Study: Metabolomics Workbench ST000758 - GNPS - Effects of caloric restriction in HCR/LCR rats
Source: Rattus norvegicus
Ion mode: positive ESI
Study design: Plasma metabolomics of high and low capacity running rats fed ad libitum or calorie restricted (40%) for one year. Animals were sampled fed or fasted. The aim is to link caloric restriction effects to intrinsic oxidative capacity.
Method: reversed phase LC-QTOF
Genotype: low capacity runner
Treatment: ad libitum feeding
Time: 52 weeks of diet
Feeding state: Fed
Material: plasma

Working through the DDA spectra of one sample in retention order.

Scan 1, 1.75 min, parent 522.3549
60.0836	2
71.0751	1
86.0982	6
104.1081	23	C5H14NO+
125.0003	10	C2H6O4P+
163.0154	1
166.0630	4	C5H13NO3P+
184.0734	70	C5H15NO4P+
184.9620	1
258.1103	8	C8H21NO6P+
339.2900	14	C21H39O3+
445.2717	7	C23H42O6P+ (C3H11NO lost)
504.3443	81	C26H51NO6P+ (H2O lost)
520.6845	11
522.3544	100	C26H53NO7P+ (precursor)
Call: Lipid: LPC 18:1 (C26H52NO7P, [M+H]+).

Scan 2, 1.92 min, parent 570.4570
89.0612	8
104.1077	2
133.0865	17	C6H13O3+
146.9832	1
177.1127	11	C8H17O4+
221.1378	3	C10H21O5+
239.1486	1
265.1647	2
283.1755	3
327.2016	4	C14H31O8+
353.2185	1
365.3056	1
371.2288	67	C16H35O9+
511.2798	22
512.3634	1
553.4277	10
568.6230	1
570.4558	100	C29H64NO9+ (precursor)
Call: Ion C29H64NO9+, likely [M+NH4]+ of C29H60O9; structure open.
Ranked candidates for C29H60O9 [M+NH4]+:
  CCCCCCCCCCCC(C)OCCOCCOCCOCCOCCOCCOCCOCCO: 0.23
  CCCCCCCCCCCCCOCCOCCOCCOCCOCCOCCOCCOCCO: 0.06
  CCCCCCC(CCCCCC)OCCOCCOCCOCCOCCOCCOCCOCCO (in silico): 0.03
  none of these: 0.68

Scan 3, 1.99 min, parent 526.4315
89.0610	11
133.0861	24
177.1120	11
221.1382	4
239.1493	3
283.1754	4	C12H27O7+
309.1906	1
327.2021	80	C14H31O8+
509.1871	1
509.4053	19	C27H57O8+ (NH3 lost)
524.7474	1
526.4308	100	C27H60NO8+ (precursor)
Call: Ion C27H60NO8+, likely [M+NH4]+ of C27H56O8; structure open.

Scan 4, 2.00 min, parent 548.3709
86.0976	1	C5H12N+
104.1080	9	C5H14NO+
119.0856	2	C9H11+
124.9999	1	C2H6O4P+
166.0631	1
184.0735	32	C5H15NO4P+
258.1104	1
263.1268	1
365.3053	1
397.1994	1
471.2880	1
489.2367	5
530.3596	17	C28H53NO6P+ (H2O lost)
531.2745	6
546.6185	2
548.3668	100	C28H55NO7P+ (precursor)
Call: LPC 20:2, C28H54NO7P, [M+H]+; lysophosphatidylcholine by its class-specific fragments. The chain is known only by its carbons and double bonds.

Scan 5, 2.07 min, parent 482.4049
89.0608	17
104.1075	3
133.0859	25
177.1120	14
184.0731	2
195.1220	3
221.1381	2
239.1486	4	C10H23O6+
283.1758	100	C12H27O7+
465.3790	34	C25H53O7+ (NH3 lost)
480.8623	1
482.4033	96	C25H56NO7+ (precursor)
Call: Ion C25H56NO7+, likely [M+NH4]+ of C25H52O7; structure open. Likely class: Organooxygen compounds.
Ranked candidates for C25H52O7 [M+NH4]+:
  CCCCCCCCCCCCCOCCOCCOCCOCCOCCOCCO: 0.22
  CCCCCCCCCCCC(C)OCCOCCOCCOCCOCCOCCO (in silico): 0.10
  none of these: 0.68

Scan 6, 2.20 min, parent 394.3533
89.0603	16
107.0719	1
133.0853	20
151.0958	4	C6H15O4+
177.1117	6
195.1226	100	C8H19O5+
377.3266	58	C21H45O5+ (NH3 lost)
394.3528	32	C21H48NO5+ (precursor)
Call: Ion C21H48NO5+, likely [M+NH4]+ of C21H44O5; structure open.
Ranked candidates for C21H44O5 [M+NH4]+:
  2-[2-[2-(2-tridecoxyethoxy)ethoxy]ethoxy]ethanol, CCCCCCCCCCCCCOCCOCCOCCOCCO: 0.26
  2-[2-[2-[2-(11-methyldodecoxy)ethoxy]ethoxy]ethoxy]ethanol, CC(C)CCCCCCCCCCOCCOCCOCCOCCO: 0.03
  none of these: 0.71

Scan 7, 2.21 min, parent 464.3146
88.1129	3	C5H14N+
155.0141	1
171.1394	1	C10H19O2+
198.0544	1
292.2997	17	C20H38N+
310.3108	10	C20H40NO+
310.3403	2
313.0595	1
390.2808	2
421.2689	1
446.3022	11	C23H45NO5P+ (H2O lost)
464.3136	100	C23H47NO6P+ (precursor)
Call: Lipid LPE O-18:2 (C23H46NO6P, [M+H]+); chains and positions are not fixed.

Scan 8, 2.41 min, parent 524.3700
60.0835	3
71.0777	1
86.0978	6
104.1078	22	C5H14NO+
124.9999	11	C2H6O4P+
166.0628	6	C5H13NO3P+
184.0731	62	C5H15NO4P+
184.8502	3
184.8647	2
184.9623	5
185.0685	4
185.1679	2
258.1103	13	C8H21NO6P+
341.3052	23	C21H41O3+
447.2863	12	C23H44O6P+ (C3H11NO lost)
506.3584	100	C26H53NO6P+ (H2O lost)
522.6949	16
524.3690	89	C26H55NO7P+ (precursor)
Call: lysophosphatidylcholine; LPC 18:0; C26H54NO7P; [M+H]+.

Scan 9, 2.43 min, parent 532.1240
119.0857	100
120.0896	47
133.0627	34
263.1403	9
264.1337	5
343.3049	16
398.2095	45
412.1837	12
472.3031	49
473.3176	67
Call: Unknown.

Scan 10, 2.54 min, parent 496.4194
89.0616	11
104.1086	1
133.0865	18
177.1124	10
184.0734	6
195.1226	2
221.1369	1
239.1494	2
282.2804	1
283.1766	77	C12H27O7+
478.3272	2
479.3951	28	C26H55O7+ (NH3 lost)
494.8508	1
496.4204	100	C26H58NO7+ (precursor)
Call: Ion C26H58NO7+, likely [M+NH4]+ of C26H54O7; structure open.
Ranked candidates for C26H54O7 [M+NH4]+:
  3,6,9,12,15,18-Hexaoxadotriacontan-1-ol, CCCCCCCCCCCCCCOCCOCCOCCOCCOCCOCCO: 0.30
  CCCCCCCCCCCCC(C)OCCOCCOCCOCCOCCOCCO (in silico): 0.07
  none of these: 0.63

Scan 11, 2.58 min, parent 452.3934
89.0609	14
133.0861	24
151.0969	3
177.1120	7
195.1212	4
239.1492	100	C10H23O6+
435.3681	45	C24H51O6+ (NH3 lost)
452.3957	72	C24H54NO6+ (precursor)
Call: Ion C24H54NO6+, likely [M+NH4]+ of C24H50O6; structure open.
Ranked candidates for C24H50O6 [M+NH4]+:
  CCCCCCCCCCCCCCOCCOCCOCCOCCOCCO: 0.43
  CCCCCCCCCCCCC(C)OCCOCCOCCOCCOCCO (in silico): 0.05
  none of these: 0.52

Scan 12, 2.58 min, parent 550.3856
86.0982	1
104.1083	8	C5H14NO+
119.0861	1
124.9998	2	C2H6O4P+
166.0632	1
184.0737	34	C5H15NO4P+
258.1095	1
367.3202	2	C23H43O3+
473.3026	1
532.3759	18	C28H55NO6P+ (H2O lost)
533.2800	3
548.6201	2
550.3852	100	C28H57NO7P+ (precursor)
Call: [M+H]+ of LPC 20:1, C28H56NO7P (rule-based lipid annotation). The chain is known only by its carbons and double bonds.

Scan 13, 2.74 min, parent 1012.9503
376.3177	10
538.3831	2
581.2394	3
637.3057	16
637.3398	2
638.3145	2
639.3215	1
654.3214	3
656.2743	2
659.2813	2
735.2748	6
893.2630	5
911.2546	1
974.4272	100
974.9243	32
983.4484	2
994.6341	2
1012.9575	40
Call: Unknown.

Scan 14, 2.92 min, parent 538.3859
86.0972	1
104.1076	5	C5H14NO+
124.9991	1
184.0732	22	C5H15NO4P+
258.1101	1
355.3214	1	C22H43O3+
461.3018	1
520.3758	11	C27H55NO6P+ (H2O lost)
538.3863	100	C27H57NO7P+ (precursor)
Call: Level 3: LPC 19:0 | C27H56NO7P | [M+H]+. The spectrum gives chain length, not branching or attachment site.

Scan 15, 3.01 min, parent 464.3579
85.0307	2
95.0876	2
97.0290	2
109.0284	2
109.1030	2
123.1187	1
127.0391	6	C6H7O3+
137.1320	1
145.0484	5
249.2586	2
267.2697	20	C18H35O+
285.2771	2
285.2917	2
411.3100	48	C24H43O5+ (2 H2O + NH3 lost)
429.0961	2
429.3198	100	C24H45O6+ (H2O + NH3 lost)
447.3347	2
464.3588	31	C24H50NO7+ (precursor)
Call: Ion C24H50NO7+, likely [M+NH4]+ of C24H46O7; structure open.
Ranked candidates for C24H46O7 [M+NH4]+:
  CCCCCCCCCCCCCCCCCC(=O)OCC1OC(O)C(O)C(O)C1O: 0.21
  CCCCCCCCCCCCCCCCCC(=O)OC1C(O)OC(CO)C(O)C1O: 0.05
  CCCCCCCCCCCCCCCCCC(=O)OC1C(O)C(O)OC(CO)C1O: 0.04
  CCCCCCCCCCCCCCCCCC(=O)OC1C(O)C(O)C(O)C(O)C1O: 0.04
  CCCCCCCCCCCCCCCCCC(=O)OCC(O)C(O)C(O)C(O)C=O: 0.03
  none of these: 0.63

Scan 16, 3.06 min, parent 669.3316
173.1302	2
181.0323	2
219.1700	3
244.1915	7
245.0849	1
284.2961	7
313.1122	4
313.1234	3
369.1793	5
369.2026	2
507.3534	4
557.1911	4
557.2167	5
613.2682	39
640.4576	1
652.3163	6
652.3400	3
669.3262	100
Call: Unassigned.

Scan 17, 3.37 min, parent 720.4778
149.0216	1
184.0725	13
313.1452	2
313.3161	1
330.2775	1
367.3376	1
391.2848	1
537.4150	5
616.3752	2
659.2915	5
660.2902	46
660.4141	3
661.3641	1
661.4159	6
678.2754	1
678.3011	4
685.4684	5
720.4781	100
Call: Unassigned.

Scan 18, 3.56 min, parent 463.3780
137.0611	4	C8H9O2+
149.0241	9	C8H5O3+
165.0559	5	C9H9O3+
167.0671	2
177.0920	18	C11H13O2+
181.0831	2
203.1417	3
333.2359	2
342.0317	3
361.2714	2
399.3465	2
399.3673	7
403.3596	20	C27H47O2+ (C2H4O2 lost)
417.3773	11
417.4077	2
427.3553	13	C29H47O2+ (2 H2O lost)
445.3659	98	C29H49O3+ (H2O lost)
463.3781	100	C29H51O4+ (precursor)
Call: Ion C29H51O4+, likely [M+H]+ of C29H50O4; structure open.
Ranked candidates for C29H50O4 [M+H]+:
  CC1=C(C)C(=O)C2(CCC(C)(O)CCCC(C)CCCC(C)CCCC(C)C)OC2(C)C1=O: 0.12
  Alpha-Tocospiro A, CC(=O)C1(O)C(C)=C(C)C(=O)C12CCC(C)(CCCC(C)CCCC(C)CCCC(C)C)O2: 0.11
  CC1=C(CCC(C)(O)CCCC(C)CCCC(C)CCCC(C)C)C(=O)C2(C)OC2(C)C1=O: 0.11
  CC(=O)C12OC(C)(CCCC(C)CCCC(C)CCCC(C)C)CCC1(O)C(=O)C(C)=C2C: 0.05
  CC1=C2CCC(C)(CCCC(C)CCCC(C)CCCC(C)C)OC23OC3(C)C(C)(O)C1=O: 0.03
  none of these: 0.58

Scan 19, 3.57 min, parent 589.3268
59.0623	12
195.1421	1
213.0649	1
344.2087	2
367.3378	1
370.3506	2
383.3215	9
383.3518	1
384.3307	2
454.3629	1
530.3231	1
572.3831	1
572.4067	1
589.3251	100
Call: Unassigned.

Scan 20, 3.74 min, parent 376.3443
57.0736	4
67.0584	1
71.0859	2
81.0723	3
85.1043	3
95.0877	3
97.1018	2
109.1029	2
123.1180	3
137.1295	1
193.1867	2
249.2590	3
256.9640	2
267.2688	22	C18H35O+
285.2764	11
341.3046	100	C21H41O3+ (H2O + NH3 lost)
359.3156	50	C21H43O4+ (NH3 lost)
376.3430	10	C21H46NO4+ (precursor)
Call: Ion C21H46NO4+, likely [M+NH4]+ of C21H42O4; structure open.

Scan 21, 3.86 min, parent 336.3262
55.0569	3
67.0566	4
69.0727	4
81.0710	6	C6H9+
83.0862	6	C6H11+
95.0857	6	C7H11+
97.1024	4	C7H13+
109.1005	5	C8H13+
121.1003	4	C9H13+
123.1171	4	C9H15+
135.1162	4	C10H15+
137.1352	3
147.1176	3	C11H15+
149.1322	3	C11H17+
240.2337	4	C15H30NO+ (C7H12 lost)
301.2894	18	C22H37+ (H2O + NH3 lost)
319.2995	65	C22H39O+ (NH3 lost)
336.3278	100	C22H42NO+ (precursor)
Call: Ion formula C22H42NO+; adduct and structure open.

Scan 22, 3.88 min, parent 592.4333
104.1077	3	C5H14NO+
149.1362	1
159.1125	1
184.0741	12	C5H15NO4P+
235.2301	1
244.2104	1
259.2320	1
367.3315	3
369.3527	11
370.3532	11
371.3601	12
383.3245	1
385.3484	1
471.2485	1
512.4097	1	C26H59NO6P+ (C5H4O lost)
574.4235	9	C31H61NO6P+ (H2O lost)
575.4141	1
592.4318	100	C31H63NO7P+ (precursor)
Call: Fragments are those of a lysophosphatidylcholine. Mass fits LPC 23:1, C31H62NO7P, as [M+H]+. The chain is known only by its carbons and double bonds.

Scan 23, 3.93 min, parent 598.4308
212.0901	2
229.0699	2
230.1040	6	C10H16NO5+
369.3499	15	C27H45+
383.3361	4
384.3379	2
405.3722	100	C27H49O2+
429.3708	6	C29H49O2+
447.3887	4
470.3684	3
471.3876	5
481.3778	2
527.3644	4
538.4136	5	C31H56NO6+ (C2H4O2 lost)
545.3796	19
563.3892	2
581.4038	11	C33H57O8+ (NH3 lost)
598.4286	83	C33H60NO8+ (precursor)
Call: Ion C33H60NO8+, likely [M+NH4]+ of C33H56O8; structure open.
Ranked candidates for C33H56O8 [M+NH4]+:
  CCCCCCCCCCCCCCCCCCCCCc1cc(O)cc(OC2OC(C(=O)O)C(O)C(O)C2O)c1 (in silico): 0.21
  none of these: 0.79

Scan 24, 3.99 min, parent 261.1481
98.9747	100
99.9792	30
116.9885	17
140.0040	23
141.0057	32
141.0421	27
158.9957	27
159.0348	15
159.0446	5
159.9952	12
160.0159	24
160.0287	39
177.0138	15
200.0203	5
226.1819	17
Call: Not annotated.

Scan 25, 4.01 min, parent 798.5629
149.0230	5	C8H5O3+
167.0332	2
184.0727	23	C5H15NO4P+
261.1468	1
279.1601	2
391.2841	26	C24H39O4+
780.5530	100	C44H79NO8P+ (H2O lost)
798.5640	68	C44H81NO9P+ (precursor)
Call: Ion C44H81NO9P+, likely [M+H]+ of C44H80NO9P; structure open.

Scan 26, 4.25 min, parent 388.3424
55.0576	2
57.0732	3
71.0870	3
83.0506	2
101.0600	10	C5H9O2+
111.0434	12	C6H7O2+
113.1321	1
129.0547	62	C6H9O3+
147.0647	20	C6H11O4+
241.1797	18
259.1907	20	C14H27O4+
371.2287	4
371.3146	100	C22H43O4+ (NH3 lost)
388.3440	12	C22H46NO4+ (precursor)
Call: Ion formula C22H46NO4+; adduct and structure open. Likely class: Fatty Acyls.

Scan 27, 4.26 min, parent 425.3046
151.1480	5	C11H19+
152.1582	1
229.1154	1
245.1524	14	C16H21O2+
257.1160	1
271.1707	2	C18H23O2+
285.1841	3	C19H25O2+
311.1638	3	C20H23O3+
313.1787	7	C20H25O3+
315.2312	1	C21H31O2+
327.2317	2	C22H31O2+ (C6H10O lost)
339.2700	3	C24H35O+ (C4H6O2 lost)
341.2484	5	C23H33O2+ (C5H8O lost)
368.2355	2
369.2414	37	C24H33O3+ (C4H8 lost)
397.3098	4	C27H41O2+ (CO lost)
408.3436	1
425.3034	100	C28H41O3+ (precursor)
Call: Best ion formula, uncertain: C28H41O3+.

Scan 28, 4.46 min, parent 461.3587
95.0880	3
111.1214	2
149.0600	21	C9H9O2+
151.0751	2
177.0542	37	C10H9O3+
179.0714	10	C10H11O3+
184.0713	4
191.1091	2
193.0894	2
195.0674	2
205.1249	3
217.1282	4
219.1078	2
307.3011	4	C21H39O+
415.3538	2
425.3403	12	C29H45O2+ (2 H2O lost)
443.3514	100	C29H47O3+ (H2O lost)
461.3633	87	C29H49O4+ (precursor)
Call: Ion formula C29H49O4+; adduct and structure open. Likely class: Prenol lipids.
Ranked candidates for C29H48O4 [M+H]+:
  Cc1c(C)c2c(c(C(=O)O)c1O)CCC(C)(CCCC(C)CCCC(C)CCCC(C)C)O2: 0.27
  Cc1c(O)c(C)c(C(=O)O)c2c1CCC(C)(CCCC(C)CCCC(C)CCCC(C)C)O2: 0.23
  Cc1c(O)c(C(=O)O)c(C)c2c1CCC(C)(CCCC(C)CCCC(C)CCCC(C)C)O2 (in silico): 0.05
  CCCCCCCCCCCCCCCCC1(C)CCc2c(c(C)c(C)c(O)c2C(=O)O)O1: 0.04
  none of these: 0.41

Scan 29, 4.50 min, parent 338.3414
55.0570	3
57.0726	4
69.0717	6
71.0871	3
81.0710	3	C6H9+
83.0869	7
95.0863	4	C7H11+
97.1019	6	C7H13+
109.1017	3	C8H13+
111.1173	4	C8H15+
114.0915	3	C6H12NO+
121.1014	5	C9H13+
135.1169	7	C10H15+
149.1324	6	C11H17+
163.1481	4	C12H19+
303.3049	23	C22H39+ (H2O + NH3 lost)
321.3156	37	C22H41O+ (NH3 lost)
338.3419	100	C22H44NO+ (precursor)
Call: Ion formula C22H44NO+; adduct and structure open. Likely class: Fatty Acyls.
